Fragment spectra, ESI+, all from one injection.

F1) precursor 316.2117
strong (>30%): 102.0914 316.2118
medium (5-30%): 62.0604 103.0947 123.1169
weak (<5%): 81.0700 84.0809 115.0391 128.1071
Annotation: Likely formula C16H29NO5 ([M+H]+, ion C16H30NO5+). Likely class: Fatty Acyls. RT 2.2 min.
Chance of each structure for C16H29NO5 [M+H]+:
- 0.11 COC(=O)CCC(=O)OCCN1C(C)(C)CC(O)CC1(C)C
- 0.03 CC1(C)CC(OC(=O)CCCC(=O)O)CC(C)(C)N1CCO (in silico)
- 0.03 COC(=O)CCC(=O)OC1CC(C)(C)N(CCO)C(C)(C)C1 (in silico)
- 0.83 something else
Peaks:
- 316.2118 = C16H30NO5+ precursor
- 123.1169 = C9H15+
- 115.0391 = C5H7O3+
- 102.0914 = C5H12NO+
- 81.0700 = C6H9+
- 62.0604 = C2H8NO+

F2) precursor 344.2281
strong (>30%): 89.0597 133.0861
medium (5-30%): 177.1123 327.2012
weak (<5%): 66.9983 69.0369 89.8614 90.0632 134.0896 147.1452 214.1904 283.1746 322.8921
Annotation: C14H30O8, seen as [M+NH4]+; assigned to heptaethylene glycol, OCCOCCOCCOCCOCCOCCOCCO. RT 2.2 min.
Chance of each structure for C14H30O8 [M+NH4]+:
- 0.95 heptaethylene glycol, OCCOCCOCCOCCOCCOCCOCCO
- 0.05 something else
Peaks:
- 327.2012 = C14H31O8+ (NH3 lost)
- 177.1123 = C8H17O4+ from *CCOCCOCCOCCO
- 133.0861 = C6H13O3+ from *CCOCCOCCO
- 89.0597 = C4H9O2+ from *CCOCCO

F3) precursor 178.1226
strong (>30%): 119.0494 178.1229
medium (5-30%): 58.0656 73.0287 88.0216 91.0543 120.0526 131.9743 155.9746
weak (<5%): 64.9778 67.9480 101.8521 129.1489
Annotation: Composition C11H16NO+; not identified further. RT 2.4 min.
Chance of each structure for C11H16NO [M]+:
- 0.23 trimethyl(phenacyl)azanium, C[N+](C)(C)CC(=O)c1ccccc1
- 0.18 (3-formylphenyl)methyl-trimethylazanium, C[N+](C)(C)Cc1cccc(C=O)c1
- 0.17 (2-formylphenyl)methyl-trimethylazanium, C[N+](C)(C)Cc1ccccc1C=O
- 0.04 (4-formylphenyl)methyl-trimethylazanium, C[N+](C)(C)Cc1ccc(C=O)cc1
- 0.38 something else
Peaks:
- 178.1229 = C11H16NO+ precursor
- 119.0494 = C8H7O+ (C3H9N lost)
- 91.0543 = C7H7+ (C4H9NO lost)
- 58.0656 = C3H8N+

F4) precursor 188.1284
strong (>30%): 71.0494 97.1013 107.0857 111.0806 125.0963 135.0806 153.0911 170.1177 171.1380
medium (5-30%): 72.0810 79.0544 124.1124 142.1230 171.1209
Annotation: Composition C9H18NO3+; not identified further. RT 2.5 min.
Chance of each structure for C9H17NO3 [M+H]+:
- 0.06 9-amino-9-oxononanoic acid, NC(=O)CCCCCCCC(=O)O
- 0.04 8-amino-7-oxononanoic acid, CC(N)C(=O)CCCCCC(=O)O
- 0.90 something else
Peaks:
- 170.1177 = C9H16NO2+ (H2O lost)
- 153.0911 = C9H13O2+ (H2O + NH3 lost)
- 142.1230 = C8H16NO+ (CH2O2 lost)
- 135.0806 = C9H11O+ (2 H2O + NH3 lost)
- 125.0963 = C8H13O+ (CH5NO2 lost)
- 124.1124 = C8H14N+ (CH2O2 + H2O lost)
- 111.0806 = C7H11O+ (C2H7NO2 lost)
- 107.0857 = C8H11+ (CH7NO3 lost)
- 97.1013 = C7H13+ (C2H5NO3 lost)
- 79.0544 = C6H7+
- 72.0810 = C4H10N+
- 71.0494 = C4H7O+

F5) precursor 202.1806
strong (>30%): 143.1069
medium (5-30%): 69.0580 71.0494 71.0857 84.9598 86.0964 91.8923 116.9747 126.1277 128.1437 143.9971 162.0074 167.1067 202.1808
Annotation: Composition C11H24NO2+; not identified further. RT 2.6 min.
Peaks:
- 202.1808 = C11H24NO2+ precursor
- 143.1069 = C8H15O2+ (C3H9N lost)
- 128.1437 = C8H18N+ (C3H6O2 lost)
- 126.1277 = C8H16N+ (C3H8O2 lost)
- 86.0964 = C5H12N+
- 71.0857 = C5H11+
- 71.0494 = C4H7O+

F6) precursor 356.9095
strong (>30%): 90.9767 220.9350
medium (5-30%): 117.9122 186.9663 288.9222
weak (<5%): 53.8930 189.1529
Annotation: Not annotated. RT 2.6 min.

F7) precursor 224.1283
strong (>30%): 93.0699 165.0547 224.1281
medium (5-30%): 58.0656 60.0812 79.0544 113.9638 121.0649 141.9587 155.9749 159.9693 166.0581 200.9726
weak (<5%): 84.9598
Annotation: Composition C12H18NO3+; not identified further. RT 2.7 min.
Peaks:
- 224.1281 = C12H18NO3+ precursor
- 165.0547 = C9H9O3+ (C3H9N lost)
- 121.0649 = C8H9O+
- 93.0699 = C7H9+
- 79.0544 = C6H7+
- 60.0812 = C3H10N+
- 58.0656 = C3H8N+

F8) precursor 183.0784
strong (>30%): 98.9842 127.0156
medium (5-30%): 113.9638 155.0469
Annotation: C6H15O4P, seen as [M+H]+; assigned to Triethyl phosphate, CCOP(=O)(OCC)OCC. RT 3.1 min.
Chance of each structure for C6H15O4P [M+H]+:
- 0.98 Triethyl phosphate, CCOP(=O)(OCC)OCC
- 0.02 something else
Peaks:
- 155.0469 = C4H12O4P+ (C2H4 lost)
- 127.0156 = C2H8O4P+ (C4H8 lost)
- 98.9842 = H4O4P+ (C6H12 lost)

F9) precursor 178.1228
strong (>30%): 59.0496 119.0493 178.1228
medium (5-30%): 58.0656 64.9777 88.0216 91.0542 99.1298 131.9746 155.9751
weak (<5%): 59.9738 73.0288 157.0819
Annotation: Composition C11H16NO+; not identified further. RT 3.1 min.
Chance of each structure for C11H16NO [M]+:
- 0.13 (2-formylphenyl)methyl-trimethylazanium, C[N+](C)(C)Cc1ccccc1C=O
- 0.09 trimethyl(phenacyl)azanium, C[N+](C)(C)CC(=O)c1ccccc1
- 0.03 [(E)-2-(4-hydroxyphenyl)ethenyl]-trimethylazanium, C[N+](C)(C)C=Cc1ccc(O)cc1
- 0.75 something else
Peaks:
- 178.1228 = C11H16NO+ precursor
- 119.0493 = C8H7O+ (C3H9N lost)
- 91.0542 = C7H7+ (C4H9NO lost)
- 59.0496 = C3H7O+
- 58.0656 = C3H8N+

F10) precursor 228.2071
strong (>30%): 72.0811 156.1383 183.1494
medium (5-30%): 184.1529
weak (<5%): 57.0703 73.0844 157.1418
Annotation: Composition C12H26N3O+; not identified further. RT 3.2 min.
Peaks:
- 183.1494 = C10H19N2O+ (C2H7N lost)
- 156.1383 = C9H18NO+ (C3H8N2 lost)
- 72.0811 = C4H10N+

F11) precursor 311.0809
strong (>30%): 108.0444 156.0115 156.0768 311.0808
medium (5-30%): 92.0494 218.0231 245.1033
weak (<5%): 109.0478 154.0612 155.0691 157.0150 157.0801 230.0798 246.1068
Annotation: C12H14N4O4S, seen as [M+H]+. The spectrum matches Sulfadimethoxine, COc1cc(NS(=O)(=O)c2ccc(N)cc2)nc(OC)n1 (MSI level 2). The spectrum does not separate it from Sulfadoxine (COc1ncnc(NS(=O)(=O)c2ccc(N)cc2)c1OC). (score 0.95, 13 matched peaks). RT 3.4 min.
Peaks:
- 311.0808 = C12H15N4O4S+ precursor
- 245.1033 = C12H13N4O2+ (H2O2S lost)
- 218.0231 = C6H8N3O4S+ (C6H7N lost)
- 156.0768 = C6H10N3O2+
- 156.0115 = C6H6NO2S+
- 154.0612 = C6H8N3O2+
- 108.0444 = C6H6NO+
- 92.0494 = C6H6N+

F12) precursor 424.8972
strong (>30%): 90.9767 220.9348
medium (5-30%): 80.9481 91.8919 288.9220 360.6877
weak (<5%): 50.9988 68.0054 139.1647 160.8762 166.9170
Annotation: Not annotated. RT 3.5 min.

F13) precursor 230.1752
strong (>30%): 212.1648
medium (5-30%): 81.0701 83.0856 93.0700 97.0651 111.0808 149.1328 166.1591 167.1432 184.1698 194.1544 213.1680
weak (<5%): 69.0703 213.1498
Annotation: Likely formula C12H23NO3 ([M+H]+, ion C12H24NO3+). RT 3.5 min.
Chance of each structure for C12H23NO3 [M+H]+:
- 0.21 12-amino-12-oxododecanoic acid, NC(=O)CCCCCCCCCCC(=O)O (in silico)
- 0.79 something else
Peaks:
- 212.1648 = C12H22NO2+ (H2O lost)
- 194.1544 = C12H20NO+ (2 H2O lost)
- 184.1698 = C11H22NO+ (CH2O2 lost)
- 167.1432 = C11H19O+ (CH5NO2 lost)
- 166.1591 = C11H20N+ (CH2O2 + H2O lost)
- 149.1328 = C11H17+ (CH7NO3 lost)
- 111.0808 = C7H11O+
- 97.0651 = C6H9O+
- 93.0700 = C7H9+
- 83.0856 = C6H11+
- 81.0701 = C6H9+

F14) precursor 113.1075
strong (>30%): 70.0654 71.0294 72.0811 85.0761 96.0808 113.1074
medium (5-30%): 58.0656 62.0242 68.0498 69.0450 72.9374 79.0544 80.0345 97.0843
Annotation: Composition C6H13N2+; not identified further. RT 3.6 min.
Peaks:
- 113.1074 = C6H13N2+ precursor
- 96.0808 = C6H10N+ (NH3 lost)
- 85.0761 = C4H9N2+ (C2H4 lost)
- 72.0811 = C4H10N+ (C2H3N lost)
- 70.0654 = C4H8N+ (C2H5N lost)
- 69.0450 = C3H5N2+ (C3H8 lost)
- 68.0498 = C4H6N+ (C2H7N lost)
- 58.0656 = C3H8N+ (C3H5N lost)

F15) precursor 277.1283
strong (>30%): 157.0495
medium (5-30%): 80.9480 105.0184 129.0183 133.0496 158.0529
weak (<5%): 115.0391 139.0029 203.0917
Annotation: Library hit: Triethyl citrate; C12H20O7; [M+H]+; CCOC(=O)CC(O)(CC(=O)OCC)C(=O)OCC. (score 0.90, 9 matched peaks). RT 3.7 min.
Peaks:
- 203.0917 = C9H15O5+ (C3H6O2 lost)
- 157.0495 = C7H9O4+
- 133.0496 = C5H9O4+
- 129.0183 = C5H5O4+
- 115.0391 = C5H7O3+
- 105.0184 = C3H5O4+

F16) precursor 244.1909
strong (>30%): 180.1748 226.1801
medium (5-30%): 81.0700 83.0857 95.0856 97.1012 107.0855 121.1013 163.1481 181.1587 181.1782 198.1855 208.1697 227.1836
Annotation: Likely formula C13H25NO3 ([M+H]+, ion C13H26NO3+). RT 3.8 min.
Chance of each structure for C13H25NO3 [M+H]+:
- 0.21 13-amino-13-oxotridecanoic acid, NC(=O)CCCCCCCCCCCC(=O)O (in silico)
- 0.79 something else
Peaks:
- 226.1801 = C13H24NO2+ (H2O lost)
- 208.1697 = C13H22NO+ (2 H2O lost)
- 198.1855 = C12H24NO+ (CH2O2 lost)
- 181.1587 = C12H21O+ (CH5NO2 lost)
- 180.1748 = C12H22N+ (CH2O2 + H2O lost)
- 163.1481 = C12H19+ (CH7NO3 lost)
- 121.1013 = C9H13+
- 107.0855 = C8H11+
- 97.1012 = C7H13+
- 95.0856 = C7H11+
- 83.0857 = C6H11+
- 81.0700 = C6H9+

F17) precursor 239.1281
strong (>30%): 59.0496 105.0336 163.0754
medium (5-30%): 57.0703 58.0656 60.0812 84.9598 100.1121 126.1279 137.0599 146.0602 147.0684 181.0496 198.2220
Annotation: Likely formula C13H18O4 ([M+H]+, ion C13H19O4+). RT 3.9 min.
Chance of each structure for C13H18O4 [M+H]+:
- 0.05 1-(1-hydroxypropan-2-yloxy)propan-2-yl benzoate, CC(CO)OCC(C)OC(=O)c1ccccc1
- 0.04 3-(3-hydroxypropoxy)propyl benzoate, O=C(OCCCOCCCO)c1ccccc1
- 0.03 1-(2-hydroxypropoxy)propan-2-yl benzoate, CC(O)COCC(C)OC(=O)c1ccccc1
- 0.88 something else
Peaks:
- 181.0496 = C9H9O4+ (C4H10 lost)
- 163.0754 = C10H11O2+ (C3H8O2 lost)
- 137.0599 = C8H9O2+
- 105.0336 = C7H5O+
- 59.0496 = C3H7O+
- 57.0703 = C4H9+

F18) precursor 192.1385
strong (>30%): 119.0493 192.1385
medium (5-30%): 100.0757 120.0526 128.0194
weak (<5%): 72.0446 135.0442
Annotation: Composition C12H18NO+; not identified further. RT 4.0 min.
Peaks:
- 192.1385 = C12H18NO+ precursor
- 119.0493 = C8H7O+ (C4H11N lost)
- 100.0757 = C5H10NO+ (C7H8 lost)

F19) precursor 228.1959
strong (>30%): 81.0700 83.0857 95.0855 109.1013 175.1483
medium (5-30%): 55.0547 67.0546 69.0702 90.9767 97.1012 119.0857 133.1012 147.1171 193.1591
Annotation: Composition C13H26NO2+; not identified further. RT 4.1 min.
Peaks:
- 193.1591 = C13H21O+ (H2O + NH3 lost)
- 175.1483 = C13H19+ (2 H2O + NH3 lost)
- 147.1171 = C11H15+ (C2H11NO2 lost)
- 133.1012 = C10H13+ (C3H13NO2 lost)
- 119.0857 = C9H11+
- 109.1013 = C8H13+
- 97.1012 = C7H13+
- 95.0855 = C7H11+
- 83.0857 = C6H11+
- 81.0700 = C6H9+
- 69.0702 = C5H9+
- 67.0546 = C5H7+
- 55.0547 = C4H7+

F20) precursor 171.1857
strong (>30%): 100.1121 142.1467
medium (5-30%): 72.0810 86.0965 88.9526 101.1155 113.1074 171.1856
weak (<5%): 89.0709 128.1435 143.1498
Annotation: Likely formula C10H22N2 ([M+H]+, ion C10H23N2+). RT 4.1 min.
Chance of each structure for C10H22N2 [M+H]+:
- 0.17 N,N,N',N'-tetraethylethene-1,2-diamine, CCN(C=CN(CC)CC)CC
- 0.83 something else
Peaks:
- 171.1856 = C10H23N2+ precursor
- 128.1435 = C8H18N+ (C2H5N lost)
- 113.1074 = C6H13N2+ (C4H10 lost)
- 100.1121 = C6H14N+ (C4H9N lost)
- 86.0965 = C5H12N+ (C5H11N lost)
- 72.0810 = C4H10N+ (C6H13N lost)

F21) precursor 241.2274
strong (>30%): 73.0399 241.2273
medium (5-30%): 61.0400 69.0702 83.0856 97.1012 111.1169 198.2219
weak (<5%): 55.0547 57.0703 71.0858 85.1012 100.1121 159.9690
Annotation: Likely formula C14H28N2O ([M+H]+, ion C14H29N2O+). RT 4.2 min.
Chance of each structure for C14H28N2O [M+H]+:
- 0.08 4-undecylimidazolidin-2-one, CCCCCCCCCCCC1CNC(=O)N1
- 0.07 5,5-dipentyl-1,3-diazinan-2-one, CCCCCC1(CCCCC)CNC(=O)NC1
- 0.04 4,5,6-tri(propan-2-yl)-1,3-diazepan-2-one, CC(C)C1CNC(=O)NC(C(C)C)C1C(C)C
- 0.03 CCCCCC1(CCCCC)CCNC(=O)N1 (in silico)
- 0.78 something else
Peaks:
- 241.2273 = C14H29N2O+ precursor
- 198.2219 = C13H28N+ (HNCO lost)
- 111.1169 = C8H15+
- 100.1121 = C6H14N+
- 97.1012 = C7H13+
- 83.0856 = C6H11+
- 73.0399 = C2H5N2O+
- 69.0702 = C5H9+
- 57.0703 = C4H9+
- 55.0547 = C4H7+

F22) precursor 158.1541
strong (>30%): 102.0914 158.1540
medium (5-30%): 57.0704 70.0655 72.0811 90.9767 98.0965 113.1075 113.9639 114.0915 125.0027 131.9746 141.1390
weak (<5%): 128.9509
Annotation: Likely formula C9H19NO ([M+H]+, ion C9H20NO+). RT 4.2 min.
Chance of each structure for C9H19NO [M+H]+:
- 0.11 N-(2-methylpropyl)pentanamide, CCCCC(=O)NCC(C)C
- 0.08 3-methyl-N-(2-methylpropyl)butanamide, CC(C)CNC(=O)CC(C)C
- 0.04 N,N-dibutylformamide, CCCCN(C=O)CCCC
- 0.77 something else
Peaks:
- 158.1540 = C9H20NO+ precursor
- 114.0915 = C6H12NO+ (C3H8 lost)
- 102.0914 = C5H12NO+ (C4H8 lost)
- 98.0965 = C6H12N+ (C3H8O lost)
- 72.0811 = C4H10N+ (C5H10O lost)
- 70.0655 = C4H8N+ (C5H12O lost)
- 57.0704 = C4H9+

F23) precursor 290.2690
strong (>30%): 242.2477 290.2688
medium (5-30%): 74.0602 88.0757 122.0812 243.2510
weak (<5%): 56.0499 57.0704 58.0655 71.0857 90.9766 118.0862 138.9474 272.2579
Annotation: Likely formula C16H35NO3 ([M+H]+, ion C16H36NO3+). Likely class: Organonitrogen compounds. RT 4.3 min.
Chance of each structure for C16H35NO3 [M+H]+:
- 0.49 N,N-bis(2-hydroxyethyl)dodecan-1-amine oxide, CCCCCCCCCCCC[N+]([O-])(CCO)CCO
- 0.51 something else
Peaks:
- 290.2688 = C16H36NO3+ precursor
- 242.2477 = C15H32NO+ (CH4O2 lost)
- 122.0812 = C4H12NO3+
- 118.0862 = C5H12NO2+
- 88.0757 = C4H10NO+
- 74.0602 = C3H8NO+
- 71.0857 = C5H11+
- 58.0655 = C3H8N+
- 57.0704 = C4H9+
- 56.0499 = C3H6N+

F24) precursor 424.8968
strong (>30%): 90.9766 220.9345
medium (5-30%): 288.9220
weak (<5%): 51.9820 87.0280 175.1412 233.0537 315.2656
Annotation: Unknown. RT 4.4 min.

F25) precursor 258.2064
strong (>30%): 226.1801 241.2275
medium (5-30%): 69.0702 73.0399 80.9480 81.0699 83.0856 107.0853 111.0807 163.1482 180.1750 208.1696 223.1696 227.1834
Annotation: Likely formula C14H27NO3 ([M+H]+, ion C14H28NO3+). RT 4.5 min.
Peaks:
- 226.1801 = C13H24NO2+ (CH4O lost)
- 223.1696 = C14H23O2+ (H2O + NH3 lost)
- 208.1696 = C13H22NO+ (CH6O2 lost)
- 180.1750 = C12H22N+ (C2H6O3 lost)
- 163.1482 = C12H19+ (C2H9NO3 lost)
- 111.0807 = C7H11O+
- 107.0853 = C8H11+
- 83.0856 = C6H11+
- 81.0699 = C6H9+
- 69.0702 = C5H9+

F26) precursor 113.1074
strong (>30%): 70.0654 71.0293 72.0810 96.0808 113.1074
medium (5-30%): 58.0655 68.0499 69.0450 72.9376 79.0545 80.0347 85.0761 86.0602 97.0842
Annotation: Composition C6H13N2+; not identified further. RT 4.5 min.
Peaks:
- 113.1074 = C6H13N2+ precursor
- 96.0808 = C6H10N+ (NH3 lost)
- 85.0761 = C4H9N2+ (C2H4 lost)
- 72.0810 = C4H10N+ (C2H3N lost)
- 70.0654 = C4H8N+ (C2H5N lost)
- 69.0450 = C3H5N2+ (C3H8 lost)
- 68.0499 = C4H6N+ (C2H7N lost)
- 58.0655 = C3H8N+ (C3H5N lost)

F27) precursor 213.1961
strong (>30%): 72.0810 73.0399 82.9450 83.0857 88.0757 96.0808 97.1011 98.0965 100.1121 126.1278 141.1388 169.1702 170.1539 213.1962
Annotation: Likely formula C12H24N2O ([M+H]+, ion C12H25N2O+). RT 4.5 min.
Chance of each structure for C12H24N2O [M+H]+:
- 0.12 C=CCCCCCCCCCNC(N)=O (in silico)
- 0.88 something else
Peaks:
- 213.1962 = C12H25N2O+ precursor
- 170.1539 = C10H20NO+ (C2H5N lost)
- 169.1702 = C10H21N2+ (C2H4O lost)
- 141.1388 = C8H17N2+ (C4H8O lost)
- 126.1278 = C8H16N+ (C4H9NO lost)
- 100.1121 = C6H14N+
- 98.0965 = C6H12N+
- 97.1011 = C7H13+
- 96.0808 = C6H10N+
- 88.0757 = C4H10NO+
- 83.0857 = C6H11+
- 73.0399 = C2H5N2O+
- 72.0810 = C4H10N+

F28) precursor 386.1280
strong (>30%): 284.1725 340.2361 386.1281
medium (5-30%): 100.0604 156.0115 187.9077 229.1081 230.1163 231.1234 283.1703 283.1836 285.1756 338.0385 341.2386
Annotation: Unknown. RT 4.6 min.

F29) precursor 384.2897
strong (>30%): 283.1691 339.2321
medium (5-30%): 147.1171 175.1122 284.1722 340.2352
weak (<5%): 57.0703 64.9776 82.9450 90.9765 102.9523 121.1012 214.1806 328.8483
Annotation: Composition C25H38NO2+; not identified further. RT 4.6 min.
Peaks:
- 339.2321 = C23H31O2+ (C2H7N lost)
- 283.1691 = C19H23O2+
- 175.1122 = C12H15O+
- 147.1171 = C11H15+

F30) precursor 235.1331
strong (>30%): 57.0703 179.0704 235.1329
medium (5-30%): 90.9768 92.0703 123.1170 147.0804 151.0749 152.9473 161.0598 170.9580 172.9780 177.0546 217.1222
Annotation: Likely formula C14H18O3 ([M+H]+, ion C14H19O3+). RT 4.7 min.
Chance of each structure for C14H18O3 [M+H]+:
- 0.09 7-tert-butyl-5,8-dihydroxy-3,4-dihydro-2H-naphthalen-1-one, CC(C)(C)c1cc(O)c2c(c1O)C(=O)CCC2
- 0.04 1-(3-acetyl-5-tert-butyl-2-hydroxyphenyl)ethanone, CC(=O)c1cc(C(C)(C)C)cc(C(C)=O)c1O
- 0.04 CC(C)(C)c1cc(C(=O)O)c(O)c2c1CCC2
- 0.83 something else
Peaks:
- 235.1329 = C14H19O3+ precursor
- 217.1222 = C14H17O2+ (H2O lost)
- 179.0704 = C10H11O3+ (C4H8 lost)
- 177.0546 = C10H9O3+ (C4H10 lost)
- 161.0598 = C10H9O2+ (C4H10O lost)
- 151.0749 = C9H11O2+ (C5H8O lost)
- 147.0804 = C10H11O+ (C4H8O2 lost)
- 123.1170 = C9H15+
- 57.0703 = C4H9+

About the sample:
Mass spectrometer: Q Exactive
Study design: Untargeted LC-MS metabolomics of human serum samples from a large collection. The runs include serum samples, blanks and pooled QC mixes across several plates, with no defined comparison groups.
Run type: blank
Data set: U19 T1000 Serum Untargeted Metabolomics
Repository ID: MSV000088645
